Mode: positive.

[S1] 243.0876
243.0877|100(C12H11N4O2+ precursor) 172.0870|16(C10H10N3+ loss of C2HNO2) 216.0770|14(C11H10N3O2+ loss of HCN) 200.0819|3(C11H10N3O+ loss of HNCO) 198.0659|2(C11H8N3O+ loss of CH3NO) 218.0931|1 217.0796|1 174.1020|1 190.0974|1 99.0804|1
Interpretation: [M+H]+ of lumichrome (C12H10N4O2); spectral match. Cc1cc2nc3nc(O)nc(O)c3nc2cc1C. tR 2.7 min.

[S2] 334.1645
281.1169|100(C18H17O3+ loss of 2 H2O + NH3) 133.0648|49(C9H9O+) 107.0492|25(C7H7O+) 187.0754|21(C12H11O2+ loss of C6H13NO3) 263.1066|17(C18H15O2+ loss of H9NO3) 205.0861|12(C12H13O3+ loss of C6H11NO2) 145.0648|8(C10H9O+ loss of C8H15NO4) 282.1201|7 161.0597|6(C10H9O2+ loss of C8H15NO3) 239.1067|5(C16H15O2+ loss of C2H9NO3)
Interpretation: Ion formula C18H24NO5+; adduct and structure open. tR 2.8 min.

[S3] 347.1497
163.0752|100(C10H11O2+ loss of C9H12O4) 311.1271|63(C19H19O4+ loss of 2 H2O) 137.0597|59(C8H9O2+) 187.0751|45(C12H11O2+ loss of C7H12O4) 293.1158|44(C19H17O3+ loss of 3 H2O) 205.0845|30 145.0649|23(C10H9O+) 179.0701|7(C10H11O3+ loss of C9H12O3) 161.0601|6(C10H9O2+ loss of C9H14O4) 59.0495|6(C3H7O+)
Interpretation: Ion C19H23O6+, likely [M+H]+ of C19H22O6; structure open. tR 2.8 min.

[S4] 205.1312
205.1314|100(C10H18N2NaO+ precursor) 178.1203|70(C9H17NNaO+ loss of HCN) 179.1233|21 185.0356|19 194.0406|16 147.0803|8 116.0529|4 149.0963|4(C10H13O+ loss of H5N2Na) 56.9653|3 119.0855|3(C9H11+ loss of CH7N2NaO)
Interpretation: Ion C10H18N2NaO+, likely [M+Na]+ of C10H18N2O; structure open. This ion alone may not settle the call. tR 2.9 min.

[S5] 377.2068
377.2067|100(C20H29N2O5+ precursor) 341.1862|57(C20H25N2O3+ loss of 2 H2O) 342.1687|40(C20H24NO4+ loss of H2O + NH3) 324.1590|39(C20H22NO3+ loss of 2 H2O + NH3) 221.0918|29(C11H13N2O3+ loss of C9H16O2) 359.1967|24(C20H27N2O4+ loss of H2O) 234.1489|22(C14H20NO2+ loss of C6H9NO3) 323.1751|20(C20H23N2O2+ loss of 3 H2O) 296.1635|19(C19H22NO2+ loss of CH7NO3) 306.1487|15(C20H20NO2+ loss of H9NO3)
Interpretation: Ion formula probably C20H29N2O5+. tR 2.9 min.

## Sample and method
Sample origin: Homo sapiens
Mass spectrometer: Q Exactive
Study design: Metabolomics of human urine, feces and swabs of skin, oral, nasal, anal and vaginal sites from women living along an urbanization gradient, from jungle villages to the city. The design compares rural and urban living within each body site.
Material: feces
Method: C18 positive ESI, Q Exactive
Clinical group: healthy
Extract: ethanol-water (9:1)
Data set: Amerindians UrbanizationGradient
Tags: feces, urine, skin, urban
MassIVE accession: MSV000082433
